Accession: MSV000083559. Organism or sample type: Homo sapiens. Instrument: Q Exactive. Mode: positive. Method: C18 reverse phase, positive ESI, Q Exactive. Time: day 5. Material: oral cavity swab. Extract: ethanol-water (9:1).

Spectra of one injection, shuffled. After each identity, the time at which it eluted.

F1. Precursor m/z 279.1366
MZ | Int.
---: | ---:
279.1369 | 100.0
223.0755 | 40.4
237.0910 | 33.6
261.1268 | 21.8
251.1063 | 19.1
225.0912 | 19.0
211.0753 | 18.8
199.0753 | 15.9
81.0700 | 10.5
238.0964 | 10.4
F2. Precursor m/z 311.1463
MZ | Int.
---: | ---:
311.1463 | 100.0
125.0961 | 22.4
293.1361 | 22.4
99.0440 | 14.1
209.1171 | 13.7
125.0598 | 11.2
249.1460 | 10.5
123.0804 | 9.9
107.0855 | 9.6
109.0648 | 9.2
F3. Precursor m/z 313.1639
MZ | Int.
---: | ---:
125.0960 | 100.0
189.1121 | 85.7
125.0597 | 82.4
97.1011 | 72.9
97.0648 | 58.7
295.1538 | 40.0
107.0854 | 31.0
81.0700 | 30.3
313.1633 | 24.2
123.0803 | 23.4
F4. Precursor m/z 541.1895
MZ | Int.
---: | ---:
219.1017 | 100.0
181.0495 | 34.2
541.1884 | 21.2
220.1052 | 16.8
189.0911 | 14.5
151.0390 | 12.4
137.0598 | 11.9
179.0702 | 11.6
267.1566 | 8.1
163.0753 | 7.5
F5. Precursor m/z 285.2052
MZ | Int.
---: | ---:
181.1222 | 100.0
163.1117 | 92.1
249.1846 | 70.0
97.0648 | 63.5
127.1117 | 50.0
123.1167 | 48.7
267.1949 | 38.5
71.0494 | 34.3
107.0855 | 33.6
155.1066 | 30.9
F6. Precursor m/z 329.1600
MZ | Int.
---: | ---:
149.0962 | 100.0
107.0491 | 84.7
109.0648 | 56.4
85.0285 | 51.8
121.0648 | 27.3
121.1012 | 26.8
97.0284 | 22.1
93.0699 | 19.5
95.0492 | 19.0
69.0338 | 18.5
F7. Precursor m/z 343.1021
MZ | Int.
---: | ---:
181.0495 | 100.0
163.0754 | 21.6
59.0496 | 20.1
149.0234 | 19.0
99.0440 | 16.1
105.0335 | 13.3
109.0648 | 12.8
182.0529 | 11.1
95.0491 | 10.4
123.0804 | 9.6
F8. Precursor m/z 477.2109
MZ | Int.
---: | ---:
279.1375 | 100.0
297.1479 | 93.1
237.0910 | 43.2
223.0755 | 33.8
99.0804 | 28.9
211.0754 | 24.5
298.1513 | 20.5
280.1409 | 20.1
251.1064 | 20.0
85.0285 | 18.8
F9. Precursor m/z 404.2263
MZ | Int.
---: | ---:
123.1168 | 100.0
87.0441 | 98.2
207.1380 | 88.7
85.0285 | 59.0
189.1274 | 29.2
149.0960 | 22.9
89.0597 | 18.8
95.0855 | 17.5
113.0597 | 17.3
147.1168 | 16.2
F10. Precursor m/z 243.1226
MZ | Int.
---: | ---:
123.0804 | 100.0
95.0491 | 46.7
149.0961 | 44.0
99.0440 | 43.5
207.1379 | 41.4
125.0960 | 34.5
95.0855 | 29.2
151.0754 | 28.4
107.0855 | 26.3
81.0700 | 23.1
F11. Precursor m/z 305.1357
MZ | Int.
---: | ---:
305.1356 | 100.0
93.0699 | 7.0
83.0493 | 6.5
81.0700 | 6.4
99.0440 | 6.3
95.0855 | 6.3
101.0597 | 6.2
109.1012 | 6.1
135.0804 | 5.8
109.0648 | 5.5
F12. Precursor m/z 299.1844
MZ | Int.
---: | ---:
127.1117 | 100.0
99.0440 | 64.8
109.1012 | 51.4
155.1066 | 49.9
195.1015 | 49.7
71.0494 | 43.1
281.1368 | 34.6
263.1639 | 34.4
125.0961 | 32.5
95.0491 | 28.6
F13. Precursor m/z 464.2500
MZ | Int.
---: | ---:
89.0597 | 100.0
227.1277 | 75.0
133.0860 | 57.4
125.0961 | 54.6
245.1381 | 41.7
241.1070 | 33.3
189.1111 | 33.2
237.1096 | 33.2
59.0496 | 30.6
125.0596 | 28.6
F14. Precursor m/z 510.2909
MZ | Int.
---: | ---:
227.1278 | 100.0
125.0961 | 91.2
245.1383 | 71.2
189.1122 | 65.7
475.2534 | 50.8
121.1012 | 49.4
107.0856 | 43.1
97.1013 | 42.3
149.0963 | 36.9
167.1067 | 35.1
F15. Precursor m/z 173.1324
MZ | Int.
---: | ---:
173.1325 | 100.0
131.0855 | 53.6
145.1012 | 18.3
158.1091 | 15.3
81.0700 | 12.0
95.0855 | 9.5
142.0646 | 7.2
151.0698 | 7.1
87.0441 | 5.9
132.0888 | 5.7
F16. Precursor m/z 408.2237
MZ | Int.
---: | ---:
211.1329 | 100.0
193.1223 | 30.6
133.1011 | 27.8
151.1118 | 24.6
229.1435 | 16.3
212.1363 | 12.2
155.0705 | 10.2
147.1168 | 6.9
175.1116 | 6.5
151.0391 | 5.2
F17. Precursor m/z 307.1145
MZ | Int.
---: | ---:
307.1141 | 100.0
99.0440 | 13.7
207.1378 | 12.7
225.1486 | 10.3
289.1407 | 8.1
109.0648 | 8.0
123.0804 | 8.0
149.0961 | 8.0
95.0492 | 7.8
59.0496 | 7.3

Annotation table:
F1 (279.1366): Composition C19H19O2+; not identified further. RT 2.3 min.
Chance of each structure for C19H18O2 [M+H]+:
- 0.10 Oc1ccc2cc1-c1cc(ccc1O)CCC=CC=CC2
- 0.90 something else
Peak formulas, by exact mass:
- 81.0700 C6H9+ (C13H10O2 lost)
- 199.0753 C13H11O2+ (C6H8 lost)
- 211.0753 C14H11O2+ (C5H8 lost)
- 223.0755 C15H11O2+ (C4H8 lost)
- 225.0912 C15H13O2+ (C4H6 lost)
- 237.0910 C16H13O2+ (C3H6 lost)
- 251.1063 C17H15O2+ (C2H4 lost)
- 261.1268 C19H17O+ (H2O lost)
- 279.1369 C19H19O2+ precursor
F2 (311.1463): Ion C14H24NaO6+, likely [M+Na]+ of C14H24O6; structure open. RT 1.9 min.
Peak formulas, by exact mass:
- 99.0440 C5H7O2+
- 107.0855 C8H11+
- 109.0648 C7H9O+
- 125.0598 C7H9O2+ (C7H15NaO4 lost)
- 209.1171 C12H17O3+ (C2H7NaO3 lost)
- 249.1460 C13H22NaO3+ (CH2O3 lost)
- 293.1361 C14H22NaO5+ (H2O lost)
- 311.1463 C14H24NaO6+ precursor
F3 (313.1639): Level 4: C16H25O6+. RT 2.6 min.
Peak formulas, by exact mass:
- 81.0700 C6H9+
- 97.0648 C6H9O+
- 97.1011 C7H13+
- 107.0854 C8H11+
- 125.0597 C7H9O2+ (C9H16O4 lost)
- 189.1121 C9H17O4+ (C7H8O2 lost)
- 295.1538 C16H23O5+ (H2O lost)
- 313.1633 C16H25O6+ precursor
F4 (541.1895): Ion C23H34NaO13+, likely [M+Na]+ of C23H34O13; structure open. RT 2.0 min.
Peak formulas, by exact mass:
- 137.0598 C8H9O2+
- 151.0390 C8H7O3+
- 163.0753 C10H11O2+
- 179.0702 C10H11O3+
- 181.0495 C9H9O4+
- 189.0911 C12H13O2+
- 219.1017 C13H15O3+
- 267.1566 C13H24NaO4+
- 541.1884 C23H34NaO13+ precursor
F5 (285.2052): Composition C16H29O4+; not identified further. RT 2.4 min.
Peak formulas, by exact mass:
- 71.0494 C4H7O+
- 97.0648 C6H9O+ (C10H20O3 lost)
- 107.0855 C8H11+ (C8H18O4 lost)
- 123.1167 C9H15+ (C7H14O4 lost)
- 127.1117 C8H15O+ (C8H14O3 lost)
- 155.1066 C9H15O2+ (C7H14O2 lost)
- 181.1222 C11H17O2+ (C5H12O2 lost)
- 249.1846 C16H25O2+ (2 H2O lost)
- 267.1949 C16H27O3+ (H2O lost)
F6 (329.1600): Ion C16H25O7+, likely [M+H]+ of C16H24O7; structure open. RT 1.7 min.
Peak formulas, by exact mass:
- 69.0338 C4H5O+
- 85.0285 C4H5O2+
- 93.0699 C7H9+
- 95.0492 C6H7O+
- 97.0284 C5H5O2+
- 107.0491 C7H7O+
- 109.0648 C7H9O+
- 121.0648 C8H9O+
- 149.0962 C10H13O+ (C6H12O6 lost)
F7 (343.1021): Tentative composition C15H19O9+. RT 2.1 min.
Chance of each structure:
- 0.44 COc1cc(C(=O)OCC2OC(O)C(O)C(O)C2O)cc(OC)c1O as [M+H-H2O]+
- 0.05 Benzoic acid + 1O, 2MeO, O-Hex, COc1cc(C(=O)OC2OC(CO)C(O)C(O)C2O)cc(OC)c1O as [M+H-H2O]+
- 0.03 COc1cc2cc(OC)c1OC1OC(COC2=O)C(O)C(O)C1O as [M+H]+
- 0.48 something else
Peak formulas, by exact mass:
- 59.0496 C3H7O+
- 95.0491 C6H7O+
- 99.0440 C5H7O2+
- 105.0335 C7H5O+
- 109.0648 C7H9O+
- 149.0234 C8H5O3+ (C7H14O6 lost)
- 163.0754 C10H11O2+ (C5H8O7 lost)
- 181.0495 C9H9O4+ (C6H10O5 lost)
F8 (477.2109): Ion C25H33O9+, likely [M+H]+ of C25H32O9; structure open. RT 2.3 min.
Peak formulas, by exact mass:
- 85.0285 C4H5O2+
- 99.0804 C6H11O+
- 211.0754 C14H11O2+
- 223.0755 C15H11O2+
- 237.0910 C16H13O2+
- 251.1064 C17H15O2+
- 279.1375 C19H19O2+ (C6H14O7 lost)
- 297.1479 C19H21O3+ (C6H12O6 lost)
F9 (404.2263): Ion C19H34NO8+, likely [M+NH4]+ of C19H30O8; structure open. RT 1.7 min.
Chance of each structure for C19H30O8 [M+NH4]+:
- 0.23 CC(=O)C=C(O)C1=C(C)CC(OC2OC(CO)C(O)C(O)C2O)CC1(C)C
- 0.08 CC(=O)C=CC12OC1(C)CC(OC1OC(CO)C(O)C(O)C1O)CC2(C)C
- 0.06 Sonchuionoside C, CC(=O)C=CC1=C(C)C(O)C(OC2OC(CO)C(O)C(O)C2O)CC1(C)C
- 0.04 Citroside A, CC(=O)C=C=C1C(C)(C)CC(O)CC1(C)OC1OC(CO)C(O)C(O)C1O
- 0.59 something else
Peak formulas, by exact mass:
- 85.0285 C4H5O2+
- 87.0441 C4H7O2+
- 89.0597 C4H9O2+
- 95.0855 C7H11+
- 113.0597 C6H9O2+
- 123.1168 C9H15+
- 147.1168 C11H15+
- 149.0960 C10H13O+
- 189.1274 C13H17O+
- 207.1380 C13H19O2+ (C6H15NO6 lost)
F10 (243.1226): Composition C12H19O5+; not identified further. RT 1.8 min.
Peak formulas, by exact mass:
- 81.0700 C6H9+ (C6H10O5 lost)
- 95.0491 C6H7O+ (C6H12O4 lost)
- 95.0855 C7H11+ (C5H8O5 lost)
- 99.0440 C5H7O2+ (C7H12O3 lost)
- 107.0855 C8H11+ (C4H8O5 lost)
- 149.0961 C10H13O+ (C2H6O4 lost)
- 151.0754 C9H11O2+ (C3H8O3 lost)
F11 (305.1357): Ion C15H22NaO5+, likely [M+Na]+ of C15H22O5; structure open. RT 2.5 min.
Peak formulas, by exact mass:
- 81.0700 C6H9+
- 83.0493 C5H7O+
- 93.0699 C7H9+
- 95.0855 C7H11+
- 99.0440 C5H7O2+
- 101.0597 C5H9O2+
- 109.0648 C7H9O+ (C8H13NaO4 lost)
- 109.1012 C8H13+ (C7H9NaO5 lost)
- 305.1356 C15H22NaO5+ precursor
F12 (299.1844): Composition C16H27O5+; not identified further. This ion alone may not settle the call. RT 2.0 min.
Peak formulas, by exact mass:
- 71.0494 C4H7O+
- 95.0491 C6H7O+
- 99.0440 C5H7O2+
- 109.1012 C8H13+ (C8H14O5 lost)
- 127.1117 C8H15O+ (C8H12O4 lost)
- 155.1066 C9H15O2+ (C7H12O3 lost)
- 195.1015 C11H15O3+ (C5H12O2 lost)
- 263.1639 C16H23O3+ (2 H2O lost)
F13 (464.2500): Ion C21H38NO10+, likely [M+NH4]+ of C21H34O10; structure open. RT 2.6 min.
Peak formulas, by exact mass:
- 59.0496 C3H7O+
- 89.0597 C4H9O2+
- 125.0596 C7H9O2+
- 133.0860 C6H13O3+
- 189.1111 C9H17O4+
- 227.1277 C12H19O4+
- 241.1070 C12H17O5+
- 245.1381 C12H21O5+
F14 (510.2909): Ion C23H44NO11+, likely [M+NH4]+ of C23H40O11; structure open. RT 2.8 min.
Peak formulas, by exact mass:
- 97.1013 C7H13+
- 107.0856 C8H11+
- 149.0963 C10H13O+
- 167.1067 C10H15O2+
- 189.1122 C9H17O4+
- 227.1278 C12H19O4+
- 245.1383 C12H21O5+
- 475.2534 C23H39O10+ (H2O + NH3 lost)
F15 (173.1324): Composition C13H17+; not identified further. RT 2.2 min.
Peak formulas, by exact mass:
- 81.0700 C6H9+ (C7H8 lost)
- 95.0855 C7H11+ (C6H6 lost)
- 131.0855 C10H11+ (C3H6 lost)
- 145.1012 C11H13+ (C2H4 lost)
- 158.1091 C12H14+•
- 173.1325 C13H17+ precursor
F16 (408.2237): Ion C18H34NO9+, likely [M+NH4]+ of C18H30O9; structure open. RT 1.8 min.
Chance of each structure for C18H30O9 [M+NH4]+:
- 0.15 11-hydroxy-9,10-dihydrojasmonic acid 11-glucoside, CC(CCCC1C(=O)CCC1CC(=O)O)OC1OC(CO)C(O)C(O)C1O
- 0.85 something else
Peak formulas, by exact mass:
- 133.1011 C10H13+
- 147.1168 C11H15+
- 151.0391 C8H7O3+
- 151.1118 C10H15O+
- 155.0705 C8H11O3+
- 175.1116 C12H15O+
- 193.1223 C12H17O2+
- 211.1329 C12H19O3+ (C6H15NO6 lost)
- 229.1435 C12H21O4+ (C6H13NO5 lost)
F17 (307.1145): Composition C14H20NaO6+; not identified further. This ion alone may not settle the call. RT 1.9 min.
Peak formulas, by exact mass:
- 59.0496 C3H7O+
- 95.0492 C6H7O+
- 99.0440 C5H7O2+
- 109.0648 C7H9O+ (C7H11NaO5 lost)
- 149.0961 C10H13O+ (C4H7NaO5 lost)
- 307.1141 C14H20NaO6+ precursor
